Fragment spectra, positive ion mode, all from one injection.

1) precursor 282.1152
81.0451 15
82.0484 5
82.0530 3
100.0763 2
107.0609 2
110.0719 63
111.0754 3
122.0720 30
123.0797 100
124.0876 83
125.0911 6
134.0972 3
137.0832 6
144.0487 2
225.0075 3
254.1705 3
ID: Unknown. RT 107 s.

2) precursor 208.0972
81.0333 2
94.0650 7 C6H8N+
106.0654 2
107.0488 5 C7H7O+
110.0963 3
120.0805 2
121.0639 2
122.0598 9 C7H8NO+ loss of C4H6O2
123.0676 10 C7H9NO+•
137.0232 3
137.0834 18 C8H11NO+•
138.0913 4 C8H12NO+ loss of C3H2O2
147.0678 10
148.0756 29 C9H10NO+ loss of C2H4O2
149.0594 4 C9H9O2+ loss of C2H5NO
150.0550 31 C8H8NO2+ loss of C3H6O
162.0912 7 C10H12NO+ loss of CH2O2
164.0710 3
166.0863 100 C9H12NO2+ loss of C2H2O
190.0863 5 C11H12NO2+ loss of H2O
208.0972 27 precursor
ID: Composition C11H14NO3+; not identified further. Estimated probability 1.00. RT 117 s.

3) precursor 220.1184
55.0179 2 C3H3O+
57.0699 12 C4H9+
59.0492 8 C3H7O+
67.0542 12 C5H7+
69.0698 6 C5H9+
70.0287 17 C3H4NO+
72.0443 21 C3H6NO+
73.0284 6 C3H5O2+
85.0648 12 C5H9O+
86.0964 3 C5H12N+
90.0549 100 C3H8NO2+
95.0491 7 C6H7O+
96.0807 4 C6H10N+
98.0236 11 C4H4NO2+
103.0753 3 C5H11O2+ (*C(O)C(C)(C)CO)
113.0597 3 C6H9O2+
116.0342 12 C4H6NO3+ (*C(=O)NCCC(=O)O)
124.0757 19 C7H10NO+ loss of C2H8O4
142.0863 4 C7H12NO2+ loss of C2H6O3
184.0970 9 C9H14NO3+ loss of 2 H2O
202.1076 9 C9H16NO4+ loss of H2O
220.1183 3 precursor
ID: Putatively pantothenic acid (C9H17NO5, [M+H]+): CC(C)(CO)C(O)C(=O)NCCC(=O)O. RT 117 s.

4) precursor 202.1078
55.0177 46 C3H3O+
55.0541 9 C4H7+
57.0697 71 C4H9+
67.0540 69 C5H7+
69.0696 37 C5H9+
70.0285 100 C3H4NO+
72.0441 71 C3H6NO+
73.0281 74 C3H5O2+
74.0234 11 C2H4NO2+
85.0645 28 C5H9O+
86.0962 28 C5H12N+
90.0547 12 C3H8NO2+
95.0489 42 C6H7O+
96.0805 24 C6H10N+
98.0234 55 C4H4NO2+
100.0391 12 C4H6NO2+
113.0595 24 C6H9O2+ loss of C3H7NO2
116.0340 70 C4H6NO3+ loss of C5H10O
124.0755 92 C7H10NO+ loss of C2H6O3
142.0861 58 C7H12NO2+ loss of C2H4O2
184.0969 24 C9H14NO3+ loss of H2O
202.1075 45 precursor
ID: Composition C9H16NO4+; not identified further. Estimated probability 1.00. RT 118 s.

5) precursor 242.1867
67.0541 10 C5H7+
69.0698 17 C5H9+
73.0395 9 C2H5N2O+
84.0807 100 C5H10N+
85.0395 63 C3H5N2O+
86.0963 77 C5H12N+
95.0491 3
96.0807 26 C6H10N+
98.0964 3
112.0370 3
112.0756 47 C6H10NO+
113.0345 7 C4H5N2O2+
113.1073 43 C6H13N2+
124.0758 7 C7H10NO+
129.1023 13 C6H13N2O+
141.1023 59 C7H13N2O+
152.1436 25 C10H18N+ loss of C2H6N2O2
170.1055 4
180.1386 4
197.1652 32 C11H21N2O+ loss of CH3NO
225.1605 74 C12H21N2O2+ loss of NH3
242.1871 21 precursor
ID: C12H24N3O2+; most likely C12H23N3O2 as [M+H]+. No structure assigned. Estimated probability 0.73. RT 119 s.
Possible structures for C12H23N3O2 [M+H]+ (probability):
- 3-(4-aminobutyl)-6-(2-methylpropyl)piperazine-2,5-dione, CC(C)CC1NC(=O)C(CCCCN)NC1=O, p=0.34
- 3-(4-aminobutyl)-6-[(2S)-butan-2-yl]piperazine-2,5-dione, CCC(C)C1NC(=O)C(CCCCN)NC1=O (in silico), p=0.12
- something else, p=0.54

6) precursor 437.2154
86.0962 24 C5H12N+
95.0600 2
110.0711 67 C5H8N3+
156.0767 100 C6H10N3O2+
269.1619 2
437.2164 10 precursor
ID: Composition C19H29N6O6+; not identified further. Estimated probability 0.96. RT 120 s.

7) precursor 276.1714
67.0541 7 C5H7+
84.0806 100 C5H10N+
91.0541 94 C7H7+
112.0755 26 C6H10NO+
113.0345 5 C4H5N2O2+
120.0806 93 C8H10N+
129.1021 23 C6H13N2O+
130.0650 23 C9H8N+
131.9504 4
146.0601 3
147.0916 7 C9H11N2+
150.0546 4 C8H8NO2+
157.0755 4
158.0595 3
175.0865 50 C10H11N2O+
186.1275 17 C13H16N+ loss of C2H6N2O2
190.0261 4
203.0817 11 C11H11N2O2+ loss of C4H11N
205.0496 9
231.1494 20 C14H19N2O+ loss of CH3NO
259.1442 50 C15H19N2O2+ loss of NH3
276.1708 11 precursor
ID: C15H22N3O2+; most likely C15H21N3O2 as [M+H]+. No structure assigned. Estimated probability 0.97. RT 123 s.
Possible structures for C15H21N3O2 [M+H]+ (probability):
- 3-(4-aminobutyl)-6-benzylpiperazine-2,5-dione, NCCCCC1NC(=O)C(Cc2ccccc2)NC1=O, p=0.17
- CC(C)(N)CC1NC(=O)C(Cc2ccccc2)NC1=O (in silico), p=0.05
- something else, p=0.78

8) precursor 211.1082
57.0698 3
69.0698 19 C5H9+
70.0651 11 C4H8N+
73.0395 16 C2H5N2O+
84.0807 10 C5H10N+
85.0396 100 C3H5N2O+
86.0963 20 C5H12N+
96.0807 31 C6H10N+
98.0600 2
98.0964 3
113.0346 6 C4H5N2O2+ loss of C6H10O
113.1073 60 C6H13N2+ loss of C4H2O3
124.0758 6 C7H10NO+ loss of C3H5NO2
141.1024 51 C7H13N2O+ loss of C3H2O2
169.0977 3
211.1086 2 precursor
ID: Composition C10H15N2O3+; not identified further. Estimated probability 0.94. RT 131 s.
Possible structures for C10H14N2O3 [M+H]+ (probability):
- 1-acetyl-3-(2-methylpropylidene)piperazine-2,5-dione, CC(=O)N1CC(=O)NC(=CC(C)C)C1=O, p=0.16
- something else, p=0.84

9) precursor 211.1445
57.0447 3
69.0698 5 C5H9+
70.0651 7 C4H8N+
71.0603 4
73.0396 4 C2H5N2O+
84.0807 14 C5H10N+
85.0396 100 C3H5N2O+
86.0964 18 C5H12N+
96.0808 4
98.0475 2
113.0346 11 C4H5N2O2+ loss of C7H14
113.1073 74 C6H13N2+ loss of C5H6O2
141.1023 46 C7H13N2O+ loss of C4H6O
169.0974 11 C8H13N2O2+ loss of C3H6
ID: Composition C11H19N2O2+; not identified further. Likely class: Carboxylic acids and derivatives. Estimated probability 1.00. RT 132 s.

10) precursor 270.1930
60.0556 10
70.0651 8 C4H8N+
85.0396 5 C3H5N2O+
86.0964 10 C5H12N+
98.0600 34 C5H8NO+
110.0600 3
112.0869 3
113.1073 5 C6H13N2+
115.0865 2
138.1277 5 C9H16N+
141.1022 6 C7H13N2O+
166.1227 6 C10H16NO+
182.1653 4 C10H20N3+ loss of C2H4N2O2
183.1493 60 C10H19N2O+ loss of C2H5N3O
210.1603 3
211.1442 100 C11H19N2O2+ loss of CH5N3
253.1661 6 C12H21N4O2+ loss of NH3
270.1927 27 precursor
ID: C12H24N5O2+; most likely C12H23N5O2 as [M+H]+. No structure assigned. Estimated probability 1.00. RT 132 s.
Possible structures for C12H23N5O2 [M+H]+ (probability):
- cyclo(L-Leu-Arg), CC(C)CC1NC(=O)C(CCCNC(=N)N)NC1=O, p=0.44
- CCC(C)C1NC(=O)C(CCCNC(=N)N)NC1=O (in silico), p=0.07
- something else, p=0.49

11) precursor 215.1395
55.9343 8
56.0494 48 C3H6N+
57.0697 5 C4H9+
58.0650 36 C3H8N+
69.0697 9 C5H9+
70.0650 100 C4H8N+
72.0443 8 C3H6NO+
74.0598 16 C3H8NO+
84.0443 5 C4H6NO+
84.0807 6 C5H10N+
85.0395 13 C3H5N2O+
86.0598 4
86.0963 76 C5H12N+
101.0707 4 C4H9N2O+
113.0709 8 C5H9N2O+
113.1072 8 C6H13N2+
114.0911 6 C6H12NO+
126.1277 5 C8H16N+ loss of C2H3NO3
141.1022 36 C7H13N2O+ loss of C3H6O2
141.1387 14 C8H17N2+ loss of C2H2O3
169.1337 36 C9H17N2O+ loss of CH2O2
197.1290 5 C10H17N2O2+ loss of H2O
ID: C10H19N2O3+; most likely C10H18N2O3 as [M+H]+. No structure assigned. Estimated probability 0.98. RT 136 s.

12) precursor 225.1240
56.0495 3
69.0698 18 C5H9+
84.0443 100 C4H6NO+
86.0963 90 C5H12N+
129.0659 16 C5H9N2O2+ loss of C6H8O
197.1289 5 C10H17N2O2+ loss of CO
ID: Composition C11H17N2O3+; not identified further. Estimated probability 1.00. RT 150 s.
Possible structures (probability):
- Pyroglutamylleucine, CC(C)CC(NC(=O)C1CCC(=O)N1)C(=O)O as [M+H-H2O]+, p=0.14
- CC(C)CC1NC(=O)C(CCC(=O)O)NC1=O as [M+H-H2O]+, p=0.13
- CC(C)CC1NC(=O)C2CC(=O)CN2C1=O as [M+H]+ (in silico), p=0.03
- something else, p=0.70

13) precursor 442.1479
120.0444 18 C7H6NO+
176.0567 15 C7H6N5O+ (*Cc1cnc2[nH]c(N)nc(=O)c2n1)
295.0938 100 C14H11N6O2+ (*C(=O)c1ccc(NCc2cnc3[nH]c(N)nc(=O)c3n2)cc1)
313.1042 7 C14H13N6O3+
ID: folic acid, Nc1nc(=O)c2nc(CNc3ccc(C(=O)NC(CCC(=O)O)C(=O)O)cc3)cnc2[nH]1; C19H19N7O6, [M+H]+. No standard was run. Estimated probability 0.98. RT 151 s.
Possible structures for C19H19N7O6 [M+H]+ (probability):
- folic acid, Nc1nc(=O)c2nc(CNc3ccc(C(=O)NC(CCC(=O)O)C(=O)O)cc3)cnc2[nH]1, p=0.98
- something else, p=0.02

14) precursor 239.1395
55.9344 11
67.0540 5 C5H7+
70.0649 8 C4H8N+
86.0963 100 C5H12N+
89.0596 15
94.0287 11 C5H4NO+
103.0759 4
103.1228 23 C5H15N2+
122.0710 6
124.0872 5
137.0234 63 C7H5O3+
182.9457 4
ID: C12H19N2O3+; most likely C12H18N2O3 as [M+H]+. No structure assigned. Likely class: Benzene and substituted derivatives. Estimated probability 0.98. RT 152 s.
Possible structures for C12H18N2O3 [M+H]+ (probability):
- N-(5-aminopentyl)-2,4-dihydroxybenzamide, NCCCCCNC(=O)c1ccc(O)cc1O, p=0.11
- N-(5-aminopentyl)-2,5-dihydroxybenzamide, NCCCCCNC(=O)c1cc(O)ccc1O, p=0.11
- N-(5-aminopentyl)-2,3-dihydroxybenzamide, NCCCCCNC(=O)c1cccc(O)c1O (in silico), p=0.03
- something else, p=0.75

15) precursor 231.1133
56.0493 3
84.0441 63 C4H6NO+
91.0539 8 C7H7+
103.0539 5 C8H7+
119.0727 6
120.0805 100 C8H10N+
186.0913 14 C12H12NO+ loss of CH3NO
ID: Composition C13H15N2O2+; not identified further. Estimated probability 0.99. RT 156 s.

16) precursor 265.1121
59.0601 3
81.0444 19 C4H5N2+
82.0522 2
99.0259 2
115.0447 6
116.0525 4 C5H10NS+
122.0710 62 C6H8N3+
123.0788 100 C6H9N3+•
126.0369 3
137.0819 2
149.0819 2
174.1025 4 C10H12N3+ loss of C2H5NOS
179.0637 2
191.1290 3
220.0905 7 C11H14N3S+ loss of CH3NO
237.1172 5 C11H17N4S+ loss of CO
265.1121 12 precursor
ID: Composition C12H17N4OS+; not identified further. Estimated probability 1.00. RT 157 s.

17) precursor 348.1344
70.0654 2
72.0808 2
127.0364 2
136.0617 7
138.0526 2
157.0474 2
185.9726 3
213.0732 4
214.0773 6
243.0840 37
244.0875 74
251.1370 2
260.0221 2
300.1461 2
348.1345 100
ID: Unknown. RT 157 s.

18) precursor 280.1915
58.0650 7 C3H8N+
79.0540 3
81.0697 8 C6H9+
85.0283 12 C4H5O2+
91.0541 100 C7H7+
97.0646 4
109.0645 5 C7H9O+
125.0600 4 C7H9O2+
127.0753 50 C7H11O2+
136.1121 12 C9H14N+
143.0703 3
172.1332 3
188.1285 5 C9H18NO3+ loss of C7H8
280.1920 12 precursor
ID: Best ion formula, uncertain: C16H26NO3+. Estimated probability 0.82. RT 161 s.

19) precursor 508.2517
86.0963 13 C5H12N+
110.0712 100 C5H8N3+
156.0768 3
181.1084 2
209.1036 10 C9H13N4O2+
227.1142 38 C9H15N4O3+
391.2100 13
419.2045 9 C19H27N6O5+ loss of C3H7NO2
508.2514 16 precursor
ID: C22H34N7O7+; most likely C22H33N7O7 as [M+H]+. No structure assigned. Estimated probability 0.96. RT 163 s.
Possible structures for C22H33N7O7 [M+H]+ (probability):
- CCC(C)C(NC(=O)CNC(=O)C1CCC(=O)N1)C(=O)NC(Cc1cnc[nH]1)C(=O)NC(C)C(=O)O (in silico), p=0.21
- something else, p=0.79

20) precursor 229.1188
69.0334 16 C4H5O+
69.0698 12 C5H9+
70.0650 12 C4H8N+
73.0395 9 C2H5N2O+
84.0808 8 C5H10N+
85.0396 100 C3H5N2O+
85.0759 43 C4H9N2+
86.0963 27 C5H12N+
88.0393 7 C3H6NO2+
96.0806 18 C6H10N+
98.9556 8
113.0345 21 C4H5N2O2+
113.1073 62 C6H13N2+
116.9660 14
141.1024 79 C7H13N2O+ loss of C3H4O3
142.9820 28
154.9821 46
168.9978 12
169.0974 13 C8H13N2O2+ loss of C2H4O2
180.9980 6
199.0085 8
211.1084 16 C10H15N2O3+ loss of H2O
ID: C10H17N2O4+; most likely C10H16N2O4 as [M+H]+. No structure assigned. Estimated probability 0.94. RT 164 s.
Possible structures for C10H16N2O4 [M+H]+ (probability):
- 2-(5-butan-2-yl-3,6-dioxopiperazin-2-yl)acetic acid, CCC(C)C1NC(=O)C(CC(=O)O)NC1=O (in silico), p=0.10
- CC(C)CC1NC(=O)C(CC(=O)O)NC1=O, p=0.09
- something else, p=0.81

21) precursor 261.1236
70.0652 100 C4H8N+ pyrrolinium (proline/pyrrolidine immonium)
91.0543 5
98.0601 29 C5H8NO+
107.0492 45 C7H7O+ hydroxybenzyl
113.0710 8 C5H9N2O+
119.0493 8 C8H7O+
136.0759 91 C8H10NO+ tyrosine immonium
147.0442 5 C9H7O2+
154.0739 8
155.0816 13 C7H11N2O2+ (*C1N=C(O)C2CCCN2C1=O)
188.1073 2 C12H14NO+ loss of C2H3NO2
261.1240 8 precursor
ID: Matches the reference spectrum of cyclo(tyrosyl-prolyl). Formula C14H16N2O3, ion [M+H]+, structure O=C1C(Cc2ccc(O)cc2)N=C(O)C2CCCN12. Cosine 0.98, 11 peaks. RT 167 s.

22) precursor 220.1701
84.0807 5 C5H10N+
85.0647 100 C5H9O+
90.0549 5
91.0541 73 C7H7+
136.1122 11 C9H14N+ loss of C5H8O
220.1719 2 precursor
ID: Composition C14H22NO+; not identified further. Estimated probability 0.99. RT 171 s.
Possible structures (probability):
- CC(=O)CCC[N+](C)(C)Cc1ccccc1 as [M]+ (in silico), p=0.14
- 5-[benzyl(ethyl)amino]pentan-2-one, CCN(CCCC(C)=O)Cc1ccccc1 as [M+H]+, p=0.12
- something else, p=0.74

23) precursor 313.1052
70.0650 11
81.0447 4 C4H5N2+
106.0399 7 C5H4N3+
108.0556 22 C5H6N3+
110.0712 6
113.0709 4
116.0706 9
117.0742 3
120.0443 76 C7H6NO+
124.0505 7 C5H6N3O+
154.1059 6
169.1339 4
170.1371 6
176.0568 100 C7H6N5O+
177.0648 4
194.0675 10 C7H8N5O2+
198.1321 4
199.1080 17
200.1110 20
269.1144 6 C13H13N6O+ loss of CO2
295.0943 13 C14H11N6O2+ loss of H2O
313.1048 17 precursor
ID: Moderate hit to Pteroic acid, Nc1nc(=O)c2nc(CNc3ccc(C(=O)O)cc3)cnc2[nH]1; C14H12N6O3 as [M+H]+. The formula is firmer than the structure. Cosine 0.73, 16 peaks. RT 171 s.

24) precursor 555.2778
116.0716 6
167.0830 8
184.1090 19
196.0603 8 C9H10NO4+
201.1246 10
212.1039 100 C9H14N3O3+
213.0864 12 C9H13N2O4+
215.2456 5
230.1156 8
327.1679 68
496.4434 6
ID: C24H39N6O9+; most likely C24H38N6O9 as [M+H]+. No structure assigned. Estimated probability 0.98. RT 176 s.
Possible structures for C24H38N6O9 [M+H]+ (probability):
- CCC(C)C(NC(=O)C(N)CC(=O)O)C(=O)N1CCCC1C(=O)NC(CC(N)=O)C(=O)N1CCCC1C(=O)O (in silico), p=0.07
- CC(C)CC(NC(=O)C(N)CC(=O)O)C(=O)N1CCCC1C(=O)NC(CC(N)=O)C(=O)N1CCCC1C(=O)O (in silico), p=0.03
- something else, p=0.90

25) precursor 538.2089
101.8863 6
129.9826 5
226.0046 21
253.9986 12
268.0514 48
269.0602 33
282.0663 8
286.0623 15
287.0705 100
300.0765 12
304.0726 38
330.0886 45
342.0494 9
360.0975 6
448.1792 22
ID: Unknown. RT 177 s.

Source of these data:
Organism or sample type: Burkholderia
Instrument: Orbitrap ID-X
Study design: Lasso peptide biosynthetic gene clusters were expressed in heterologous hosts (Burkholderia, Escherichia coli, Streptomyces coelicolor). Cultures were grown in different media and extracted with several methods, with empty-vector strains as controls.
Extract: butanol
Medium: M9
Method: Orbitrap ID-X LC-MS/MS
Dataset: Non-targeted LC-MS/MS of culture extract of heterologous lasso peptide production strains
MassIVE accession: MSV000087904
